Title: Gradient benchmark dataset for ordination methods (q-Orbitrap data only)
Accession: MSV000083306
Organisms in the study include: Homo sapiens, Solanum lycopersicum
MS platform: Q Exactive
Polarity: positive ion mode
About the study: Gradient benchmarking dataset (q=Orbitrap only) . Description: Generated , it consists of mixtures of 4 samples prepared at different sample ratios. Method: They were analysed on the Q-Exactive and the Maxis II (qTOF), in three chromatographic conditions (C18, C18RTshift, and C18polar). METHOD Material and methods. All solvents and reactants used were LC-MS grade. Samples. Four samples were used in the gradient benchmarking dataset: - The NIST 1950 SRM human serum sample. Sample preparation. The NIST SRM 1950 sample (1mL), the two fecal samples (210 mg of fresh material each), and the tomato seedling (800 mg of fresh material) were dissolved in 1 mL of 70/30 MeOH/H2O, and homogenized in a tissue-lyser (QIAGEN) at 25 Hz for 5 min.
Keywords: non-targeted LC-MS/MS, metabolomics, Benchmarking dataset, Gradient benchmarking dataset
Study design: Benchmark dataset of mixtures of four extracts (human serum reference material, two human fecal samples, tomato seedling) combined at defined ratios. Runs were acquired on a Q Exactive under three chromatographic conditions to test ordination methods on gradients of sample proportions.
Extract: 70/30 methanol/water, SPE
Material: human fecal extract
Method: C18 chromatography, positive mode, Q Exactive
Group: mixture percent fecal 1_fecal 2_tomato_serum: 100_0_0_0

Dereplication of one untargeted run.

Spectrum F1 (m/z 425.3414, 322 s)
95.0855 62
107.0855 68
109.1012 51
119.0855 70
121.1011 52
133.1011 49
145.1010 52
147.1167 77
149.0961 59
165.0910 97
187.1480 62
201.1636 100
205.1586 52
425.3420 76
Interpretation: The ion is C29H45O2+. Likely class: Prenol lipids. (p = 0.99).
Peak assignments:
  425.3420: C29H45O2+ precursor
  205.1586: C14H21O+
  201.1636: C15H21+
  187.1480: C14H19+
  165.0910: C10H13O2+
  149.0961: C10H13O+
  147.1167: C11H15+
  145.1010: C11H13+
  119.0855: C9H11+
  109.1012: C8H13+
  107.0855: C8H11+
  95.0855: C7H11+

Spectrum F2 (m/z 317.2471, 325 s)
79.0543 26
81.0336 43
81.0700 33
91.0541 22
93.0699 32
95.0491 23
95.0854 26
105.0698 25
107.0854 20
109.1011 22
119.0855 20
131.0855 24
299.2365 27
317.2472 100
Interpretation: The ion is C21H33O2+. (p = 0.96).
Peak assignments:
  317.2472: C21H33O2+ precursor
  299.2365: C21H31O+ (H2O lost)
  131.0855: C10H11+ (C11H22O2 lost)
  119.0855: C9H11+ (C12H22O2 lost)
  109.1011: C8H13+
  107.0854: C8H11+
  105.0698: C8H9+
  95.0854: C7H11+
  95.0491: C6H7O+
  93.0699: C7H9+
  91.0541: C7H7+
  81.0700: C6H9+
  81.0336: C5H5O+
  79.0543: C6H7+

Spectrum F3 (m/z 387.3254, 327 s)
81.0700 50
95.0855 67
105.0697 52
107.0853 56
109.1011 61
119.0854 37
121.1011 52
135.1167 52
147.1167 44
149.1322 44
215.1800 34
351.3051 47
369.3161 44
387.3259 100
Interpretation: The ion is C26H43O2+. Likely class: Steroids and steroid derivatives. (p = 0.99).
Peak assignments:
  387.3259: C26H43O2+ precursor
  369.3161: C26H41O+ (H2O lost)
  351.3051: C26H39+ (2 H2O lost)
  215.1800: C16H23+ (C10H20O2 lost)
  149.1322: C11H17+
  147.1167: C11H15+
  119.0854: C9H11+
  109.1011: C8H13+
  107.0853: C8H11+
  105.0697: C8H9+
  95.0855: C7H11+
  81.0700: C6H9+

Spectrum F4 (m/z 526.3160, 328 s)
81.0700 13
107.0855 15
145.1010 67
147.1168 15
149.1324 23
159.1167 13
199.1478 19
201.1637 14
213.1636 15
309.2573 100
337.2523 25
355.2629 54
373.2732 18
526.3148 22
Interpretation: Ion formula probably C31H44NO6+. Another ion of the same compound would help confirm this. (p = 0.65).
Peak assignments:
  526.3148: C31H44NO6+ precursor
  373.2732: C24H37O3+ (C7H7NO3 lost)
  355.2629: C24H35O2+ (C7H9NO4 lost)
  337.2523: C24H33O+ (C7H11NO5 lost)
  309.2573: C23H33+
  213.1636: C16H21+
  201.1637: C15H21+
  199.1478: C15H19+
  159.1167: C12H15+
  149.1324: C11H17+
  147.1168: C11H15+
  145.1010: C11H13+
  107.0855: C8H11+
  81.0700: C6H9+

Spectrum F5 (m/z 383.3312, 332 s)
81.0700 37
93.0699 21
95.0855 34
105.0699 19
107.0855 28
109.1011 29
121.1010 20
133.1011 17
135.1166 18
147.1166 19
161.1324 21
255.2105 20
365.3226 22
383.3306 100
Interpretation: The ion is C27H43O+. Likely class: Steroids and steroid derivatives. (p = 0.99).
Peak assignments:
  383.3306: C27H43O+ precursor
  255.2105: C19H27+ (C8H16O lost)
  161.1324: C12H17+
  147.1166: C11H15+
  109.1011: C8H13+
  107.0855: C8H11+
  105.0699: C8H9+
  95.0855: C7H11+
  93.0699: C7H9+
  81.0700: C6H9+

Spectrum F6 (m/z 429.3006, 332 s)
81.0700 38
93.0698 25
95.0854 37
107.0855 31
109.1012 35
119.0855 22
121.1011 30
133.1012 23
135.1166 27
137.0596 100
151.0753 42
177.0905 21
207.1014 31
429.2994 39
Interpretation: Level 3: related to the [M+H-2H2O]+ ion of Obeticholic acid, CCC1C(O)C2C3CCC(C(C)CCC(=O)O)C3(C)CCC2C2(C)CCC(O)CC12, with +CO2 (+43.9898 Da). That gives C27H41O4+. Treat the relationship as a lead only.
Peak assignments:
  429.2994: C27H41O4+ precursor
  207.1014: C12H15O3+
  177.0905: C11H13O2+
  151.0753: C9H11O2+
  137.0596: C8H9O2+
  119.0855: C9H11+
  109.1012: C8H13+
  107.0855: C8H11+
  95.0854: C7H11+
  93.0698: C7H9+
  81.0700: C6H9+

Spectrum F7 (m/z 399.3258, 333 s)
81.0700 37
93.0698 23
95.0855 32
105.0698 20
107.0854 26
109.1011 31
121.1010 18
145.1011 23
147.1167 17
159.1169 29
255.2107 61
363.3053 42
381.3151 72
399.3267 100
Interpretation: Precursor ion composition C27H43O2+; no structure assigned.
Peak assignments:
  399.3267: C27H43O2+ precursor
  381.3151: C27H41O+ (H2O lost)
  363.3053: C27H39+ (2 H2O lost)
  255.2107: C19H27+ (C8H16O2 lost)
  159.1169: C12H15+
  147.1167: C11H15+
  145.1011: C11H13+
  109.1011: C8H13+
  107.0854: C8H11+
  105.0698: C8H9+
  95.0855: C7H11+
  93.0698: C7H9+
  81.0700: C6H9+

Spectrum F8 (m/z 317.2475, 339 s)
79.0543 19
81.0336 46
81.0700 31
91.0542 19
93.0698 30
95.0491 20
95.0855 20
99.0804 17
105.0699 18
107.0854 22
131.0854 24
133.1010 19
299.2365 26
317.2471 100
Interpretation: The ion is C21H33O2+. (p = 0.99).
Peak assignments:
  317.2471: C21H33O2+ precursor
  299.2365: C21H31O+ (H2O lost)
  131.0854: C10H11+ (C11H22O2 lost)
  107.0854: C8H11+
  105.0699: C8H9+
  99.0804: C6H11O+
  95.0855: C7H11+
  95.0491: C6H7O+
  93.0698: C7H9+
  91.0542: C7H7+
  81.0700: C6H9+
  81.0336: C5H5O+
  79.0543: C6H7+

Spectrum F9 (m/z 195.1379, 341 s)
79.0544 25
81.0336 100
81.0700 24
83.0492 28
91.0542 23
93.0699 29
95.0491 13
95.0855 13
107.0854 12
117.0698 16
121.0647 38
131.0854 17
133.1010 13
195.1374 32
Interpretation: The ion is C12H19O2+. (p = 1.00).
Peak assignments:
  195.1374: C12H19O2+ precursor
  131.0854: C10H11+ (C2H8O2 lost)
  121.0647: C8H9O+ (C4H10O lost)
  117.0698: C9H9+ (C3H10O2 lost)
  107.0854: C8H11+ (C4H8O2 lost)
  95.0855: C7H11+ (C5H8O2 lost)
  95.0491: C6H7O+ (C6H12O lost)
  93.0699: C7H9+ (C5H10O2 lost)
  91.0542: C7H7+ (C5H12O2 lost)
  83.0492: C5H7O+ (C7H12O lost)
  81.0700: C6H9+ (C6H10O2 lost)
  81.0336: C5H5O+ (C7H14O lost)
  79.0544: C6H7+ (C6H12O2 lost)

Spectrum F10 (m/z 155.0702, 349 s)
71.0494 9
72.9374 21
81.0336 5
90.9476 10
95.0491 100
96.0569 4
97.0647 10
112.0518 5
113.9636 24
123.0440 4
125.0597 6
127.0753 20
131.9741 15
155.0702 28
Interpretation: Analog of 3,4-Dimethoxy-5-hydroxybenzaldehyde (COc1cc(C=O)cc(O)c1OC); mass difference -27.9949, -CO. That gives C8H10O3 ([M+H]+). Treat the relationship as a lead only.
Peak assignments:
  155.0702: C8H11O3+ precursor
  127.0753: C7H11O2+ (CO lost)
  123.0440: C7H7O2+ (CH4O lost)
  95.0491: C6H7O+ (C2H4O2 lost)

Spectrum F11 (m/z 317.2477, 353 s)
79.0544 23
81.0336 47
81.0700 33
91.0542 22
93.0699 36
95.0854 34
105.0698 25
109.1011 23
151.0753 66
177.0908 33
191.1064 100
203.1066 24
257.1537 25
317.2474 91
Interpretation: The ion is C21H33O2+. (p = 1.00).
Peak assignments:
  317.2474: C21H33O2+ precursor
  203.1066: C13H15O2+ (C8H18 lost)
  191.1064: C12H15O2+ (C9H18 lost)
  177.0908: C11H13O2+ (C10H20 lost)
  151.0753: C9H11O2+ (C12H22 lost)
  109.1011: C8H13+
  105.0698: C8H9+
  95.0854: C7H11+
  93.0699: C7H9+
  91.0542: C7H7+
  81.0700: C6H9+
  81.0336: C5H5O+
  79.0544: C6H7+

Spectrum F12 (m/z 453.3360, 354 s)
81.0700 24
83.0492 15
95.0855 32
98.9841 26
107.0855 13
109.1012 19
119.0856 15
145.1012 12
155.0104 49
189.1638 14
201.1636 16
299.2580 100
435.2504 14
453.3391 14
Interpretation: The ion is C30H45O3+. (p = 0.93).
Possible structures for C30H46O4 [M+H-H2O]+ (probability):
  enoxolone, CC1(C(=O)O)CCC2(C)CCC3(C)C(=CC(=O)C4C5(C)CCC(O)C(C)(C)C5CCC43C)C2C1 0.11
  something else 0.89
Peak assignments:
  453.3391: C30H45O3+ precursor
  299.2580: C18H35O3+ (C12H10 lost)
  201.1636: C15H21+
  189.1638: C14H21+
  145.1012: C11H13+
  119.0856: C9H11+
  109.1012: C8H13+
  107.0855: C8H11+
  95.0855: C7H11+
  83.0492: C5H7O+
  81.0700: C6H9+

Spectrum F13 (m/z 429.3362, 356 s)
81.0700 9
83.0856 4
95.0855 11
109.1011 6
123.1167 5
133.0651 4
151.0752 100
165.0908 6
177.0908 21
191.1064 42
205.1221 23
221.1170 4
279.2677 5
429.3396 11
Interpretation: The ion is C28H45O3+. (p = 0.99).
Peak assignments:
  429.3396: C28H45O3+ precursor
  279.2677: C19H35O+ (C9H10O2 lost)
  205.1221: C13H17O2+
  191.1064: C12H15O2+
  177.0908: C11H13O2+
  165.0908: C10H13O2+
  151.0752: C9H11O2+
  109.1011: C8H13+
  95.0855: C7H11+
  83.0856: C6H11+
  81.0700: C6H9+

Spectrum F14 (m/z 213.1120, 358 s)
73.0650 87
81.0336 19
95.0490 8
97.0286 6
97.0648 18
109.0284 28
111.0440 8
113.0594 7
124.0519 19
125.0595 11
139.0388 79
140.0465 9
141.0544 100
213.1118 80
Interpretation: The ion is C11H17O4+. (p = 0.99).
Peak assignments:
  213.1118: C11H17O4+ precursor
  141.0544: C7H9O3+ (C4H8O lost)
  139.0388: C7H7O3+ (C4H10O lost)
  125.0595: C7H9O2+ (C4H8O2 lost)
  124.0519: C7H8O2+•
  113.0594: C6H9O2+ (C5H8O2 lost)
  111.0440: C6H7O2+ (C5H10O2 lost)
  109.0284: C6H5O2+ (C5H12O2 lost)
  97.0648: C6H9O+ (C5H8O3 lost)
  97.0286: C5H5O2+ (C6H12O2 lost)
  95.0490: C6H7O+ (C5H10O3 lost)
  81.0336: C5H5O+ (C6H12O3 lost)
  73.0650: C4H9O+ (C7H8O3 lost)

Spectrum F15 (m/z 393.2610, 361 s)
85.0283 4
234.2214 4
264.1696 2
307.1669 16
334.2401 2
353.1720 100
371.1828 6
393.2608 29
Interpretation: Unassigned.

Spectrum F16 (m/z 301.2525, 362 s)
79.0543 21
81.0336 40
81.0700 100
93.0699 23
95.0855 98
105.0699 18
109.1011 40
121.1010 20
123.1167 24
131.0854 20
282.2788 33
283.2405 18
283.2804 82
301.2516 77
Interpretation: The ion is C21H33O+. (p = 0.99).
Peak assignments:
  301.2516: C21H33O+ precursor
  131.0854: C10H11+ (C11H22O lost)
  109.1011: C8H13+ (C13H20O lost)
  105.0699: C8H9+ (C13H24O lost)
  95.0855: C7H11+
  93.0699: C7H9+
  81.0700: C6H9+
  81.0336: C5H5O+
  79.0543: C6H7+

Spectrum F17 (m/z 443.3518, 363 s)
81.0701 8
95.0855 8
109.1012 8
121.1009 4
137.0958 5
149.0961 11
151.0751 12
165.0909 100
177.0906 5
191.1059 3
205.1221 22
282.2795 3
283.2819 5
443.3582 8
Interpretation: The ion is C29H47O3+. Likely class: Prenol lipids. (p = 1.00).
Peak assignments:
  205.1221: C13H17O2+
  177.0906: C11H13O2+
  165.0909: C10H13O2+
  151.0751: C9H11O2+
  149.0961: C10H13O+
  137.0958: C9H13O+
  109.1012: C8H13+
  95.0855: C7H11+
  81.0701: C6H9+

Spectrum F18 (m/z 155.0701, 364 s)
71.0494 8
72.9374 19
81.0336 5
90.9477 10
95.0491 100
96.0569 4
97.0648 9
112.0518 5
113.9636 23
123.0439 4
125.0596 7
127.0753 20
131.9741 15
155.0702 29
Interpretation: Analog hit: 3,4-Dimethoxy-5-hydroxybenzaldehyde | COc1cc(C=O)cc(O)c1OC | [M+H]+ | delta -27.9949 | -CO. Likely C8H10O3, observed as [M+H]+. The scaffold is a hypothesis.
Peak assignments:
  155.0702: C8H11O3+ precursor
  127.0753: C7H11O2+ (CO lost)
  123.0439: C7H7O2+ (CH4O lost)
  95.0491: C6H7O+ (C2H4O2 lost)

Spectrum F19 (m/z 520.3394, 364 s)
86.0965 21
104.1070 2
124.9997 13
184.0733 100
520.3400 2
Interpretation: Fragments are those of a lysophosphatidylcholine. Mass fits LPC 18:2, C26H50NO7P, as [M+H]+. The chain is known only by its carbons and double bonds.
Peak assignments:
  520.3400: C26H51NO7P+ precursor
  184.0733: C5H15NO4P+
  124.9997: C2H6O4P+
  86.0965: C5H12N+

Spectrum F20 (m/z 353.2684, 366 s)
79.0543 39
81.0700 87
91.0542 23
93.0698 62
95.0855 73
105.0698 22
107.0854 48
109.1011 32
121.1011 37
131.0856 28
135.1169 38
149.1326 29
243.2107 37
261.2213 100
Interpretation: [M+H]+ of MG 18:3, C21H36O4. (p = 0.92).
Peak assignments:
  261.2213: C18H29O+ (C3H8O3 lost)
  243.2107: C18H27+ (C3H10O4 lost)
  149.1326: C11H17+
  131.0856: C10H11+
  109.1011: C8H13+
  107.0854: C8H11+
  105.0698: C8H9+
  95.0855: C7H11+
  93.0698: C7H9+
  91.0542: C7H7+
  81.0700: C6H9+
  79.0543: C6H7+

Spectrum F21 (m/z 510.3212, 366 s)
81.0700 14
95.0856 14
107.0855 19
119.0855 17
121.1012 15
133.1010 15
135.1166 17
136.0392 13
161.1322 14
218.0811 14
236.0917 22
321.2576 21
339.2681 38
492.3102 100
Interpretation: Ion formula probably C31H44NO5+. (p = 0.70).
Peak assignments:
  492.3102: C31H42NO4+ (H2O lost)
  339.2681: C24H35O+ (C7H9NO4 lost)
  321.2576: C24H33+ (C7H11NO5 lost)
  236.0917: C12H14NO4+
  218.0811: C12H12NO3+
  161.1322: C12H17+
  136.0392: C7H6NO2+
  119.0855: C9H11+
  107.0855: C8H11+
  95.0856: C7H11+
  81.0700: C6H9+

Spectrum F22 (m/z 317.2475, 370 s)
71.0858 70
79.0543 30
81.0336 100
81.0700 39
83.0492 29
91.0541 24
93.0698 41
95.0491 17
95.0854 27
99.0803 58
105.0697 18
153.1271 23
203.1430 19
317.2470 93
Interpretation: The ion is C21H33O2+. (p = 0.99).
Peak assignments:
  317.2470: C21H33O2+ precursor
  203.1430: C14H19O+ (C7H14O lost)
  153.1271: C10H17O+ (C11H16O lost)
  105.0697: C8H9+
  99.0803: C6H11O+
  95.0854: C7H11+
  95.0491: C6H7O+
  93.0698: C7H9+
  91.0541: C7H7+
  83.0492: C5H7O+
  81.0700: C6H9+
  81.0336: C5H5O+
  79.0543: C6H7+
  71.0858: C5H11+

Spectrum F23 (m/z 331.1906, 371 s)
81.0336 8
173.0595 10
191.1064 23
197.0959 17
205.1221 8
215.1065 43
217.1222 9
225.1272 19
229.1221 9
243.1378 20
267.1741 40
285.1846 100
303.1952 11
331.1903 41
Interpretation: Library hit: carnosol; C20H26O4; [M+H]+; C1(C)(C)CCCC23C(=O)OC(CC12)c1cc(C(C)C)c(O)c(O)c13.
Peak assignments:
  331.1903: C20H27O4+ precursor
  303.1952: C19H27O3+ (CO lost)
  285.1846: C19H25O2+ (CH2O2 lost)
  267.1741: C19H23O+ (CH2O2 + H2O lost)
  243.1378: C16H19O2+ (C4H8O2 lost)
  229.1221: C15H17O2+ (C5H10O2 lost)
  225.1272: C16H17O+ (C4H10O3 lost)
  217.1222: C14H17O2+ (C6H10O2 lost)
  215.1065: C14H15O2+ (C6H12O2 lost)
  205.1221: C13H17O2+ (C7H10O2 lost)
  197.0959: C14H13O+ (C6H14O3 lost)
  191.1064: C12H15O2+ (C8H12O2 lost)
  173.0595: C11H9O2+ (C9H18O2 lost)

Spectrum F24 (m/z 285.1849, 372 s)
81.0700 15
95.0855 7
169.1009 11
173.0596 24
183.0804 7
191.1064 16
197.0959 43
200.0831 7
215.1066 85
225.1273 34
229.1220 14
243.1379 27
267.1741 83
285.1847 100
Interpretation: The ion is C19H25O2+. May be an in-source fragment. (p = 0.99).
Peak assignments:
  285.1847: C19H25O2+ precursor
  267.1741: C19H23O+ (H2O lost)
  243.1379: C16H19O2+ (C3H6 lost)
  229.1220: C15H17O2+ (C4H8 lost)
  225.1273: C16H17O+ (C3H8O lost)
  215.1066: C14H15O2+ (C5H10 lost)
  197.0959: C14H13O+ (C5H12O lost)
  191.1064: C12H15O2+ (C7H10 lost)
  183.0804: C13H11O+ (C6H14O lost)
  173.0596: C11H9O2+ (C8H16 lost)
  169.1009: C13H13+ (C6H12O2 lost)
  95.0855: C7H11+ (C12H14O2 lost)
  81.0700: C6H9+

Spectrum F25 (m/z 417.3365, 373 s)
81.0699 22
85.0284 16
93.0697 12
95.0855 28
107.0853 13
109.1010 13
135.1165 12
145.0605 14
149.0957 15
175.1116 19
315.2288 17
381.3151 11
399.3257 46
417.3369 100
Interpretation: Ion C27H45O3+, likely [M+H]+ of C27H44O3; structure open. Likely class: Steroids and steroid derivatives. (p = 0.75).
Possible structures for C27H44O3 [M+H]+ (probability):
  3beta,26-dihydroxycholest-5-en-7-one, CC(CO)CCCC(C)C1CCC2C3C(=O)C=C4CC(O)CCC4(C)C3CCC12C 0.14
  7-keto-25-hydroxycholesterol, CC(CCCC(C)(C)O)C1CCC2C3C(=O)C=C4CC(O)CCC4(C)C3CCC12C 0.04
  CC(CCC(C)(C)O)C1CCC2C3C(=O)C=C4CC(C)(O)CCC4(C)C3CCC12C 0.03
  something else 0.79
Peak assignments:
  417.3369: C27H45O3+ precursor
  399.3257: C27H43O2+ (H2O lost)
  381.3151: C27H41O+ (2 H2O lost)
  175.1116: C12H15O+
  149.0957: C10H13O+
  109.1010: C8H13+
  107.0853: C8H11+
  95.0855: C7H11+
  93.0697: C7H9+
  85.0284: C4H5O2+
  81.0699: C6H9+

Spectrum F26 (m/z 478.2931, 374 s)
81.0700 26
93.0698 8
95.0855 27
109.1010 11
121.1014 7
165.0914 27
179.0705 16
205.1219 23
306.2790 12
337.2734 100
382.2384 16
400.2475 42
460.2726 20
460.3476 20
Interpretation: LPE 18:2, C23H44NO7P, [M+H]+; lysophosphatidylethanolamine by its class-specific fragments. The chain is known only by its carbons and double bonds.
Peak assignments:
  337.2734: C21H37O3+ (C2H8NO4P lost)
  306.2790: C20H36NO+ (C3H9O6P lost)
  205.1219: C13H17O2+
  179.0705: C10H11O3+
  165.0914: C10H13O2+
  109.1010: C8H13+
  95.0855: C7H11+
  93.0698: C7H9+
  81.0700: C6H9+

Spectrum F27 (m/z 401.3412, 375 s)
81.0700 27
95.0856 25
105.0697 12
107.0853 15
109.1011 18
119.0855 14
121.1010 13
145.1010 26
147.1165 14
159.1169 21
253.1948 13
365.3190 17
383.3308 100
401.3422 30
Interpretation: The ion is C27H45O2+. Likely class: Steroids and steroid derivatives. (p = 1.00).
Peak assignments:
  401.3422: C27H45O2+ precursor
  383.3308: C27H43O+ (H2O lost)
  365.3190: C27H41+ (2 H2O lost)
  159.1169: C12H15+
  147.1165: C11H15+
  145.1010: C11H13+
  119.0855: C9H11+
  109.1011: C8H13+
  107.0853: C8H11+
  105.0697: C8H9+
  95.0856: C7H11+
  81.0700: C6H9+

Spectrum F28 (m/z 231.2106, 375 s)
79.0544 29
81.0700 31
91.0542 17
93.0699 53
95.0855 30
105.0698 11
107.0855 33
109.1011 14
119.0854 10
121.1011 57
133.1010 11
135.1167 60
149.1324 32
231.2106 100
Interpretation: The ion is C17H27+. (p = 1.00).
Possible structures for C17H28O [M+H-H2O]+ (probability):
  OC1(C2CCC3CCCCC3C2)C2CCCCC21 0.07
  8-(cyclohepten-1-yl)spiro[4.5]decan-8-ol, OC1(C2=CCCCCC2)CCC2(CCCC2)CC1 0.05
  di(cycloocten-1-yl)methanol, OC(C1=CCCCCCC1)C1=CCCCCCC1 0.04
  something else 0.84
Peak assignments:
  231.2106: C17H27+ precursor
  149.1324: C11H17+ (C6H10 lost)
  119.0854: C9H11+ (C8H16 lost)
  109.1011: C8H13+ (C9H14 lost)
  107.0855: C8H11+ (C9H16 lost)
  105.0698: C8H9+ (C9H18 lost)
  95.0855: C7H11+ (C10H16 lost)
  93.0699: C7H9+ (C10H18 lost)
  91.0542: C7H7+ (C10H20 lost)
  81.0700: C6H9+ (C11H18 lost)
  79.0544: C6H7+ (C11H20 lost)

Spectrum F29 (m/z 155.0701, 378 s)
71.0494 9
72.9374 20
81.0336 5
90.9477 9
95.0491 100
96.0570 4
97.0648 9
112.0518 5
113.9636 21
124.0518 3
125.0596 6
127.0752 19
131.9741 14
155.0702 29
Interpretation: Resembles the [M+H]+ spectrum of 3,4-Dimethoxy-5-hydroxybenzaldehyde (COc1cc(C=O)cc(O)c1OC, m/z 183.0652); the precursor differs by -CO. So [M+H]+ of C8H10O3. The scaffold is a hypothesis.
Peak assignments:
  155.0702: C8H11O3+ precursor
  127.0752: C7H11O2+ (CO lost)
  95.0491: C6H7O+ (C2H4O2 lost)

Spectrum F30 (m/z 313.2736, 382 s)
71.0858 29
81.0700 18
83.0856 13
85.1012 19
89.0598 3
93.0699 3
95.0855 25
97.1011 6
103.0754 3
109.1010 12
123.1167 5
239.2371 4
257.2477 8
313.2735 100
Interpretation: The ion is C19H37O3+. Likely class: Glycerolipids. May be an in-source fragment. (p = 1.00).
Peak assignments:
  313.2735: C19H37O3+ precursor
  257.2477: C16H33O2+ (C3H4O lost)
  239.2371: C16H31O+ (C3H6O2 lost)
  109.1010: C8H13+
  103.0754: C5H11O2+
  97.1011: C7H13+
  95.0855: C7H11+
  93.0699: C7H9+
  85.1012: C6H13+
  83.0856: C6H11+
  81.0700: C6H9+
  71.0858: C5H11+
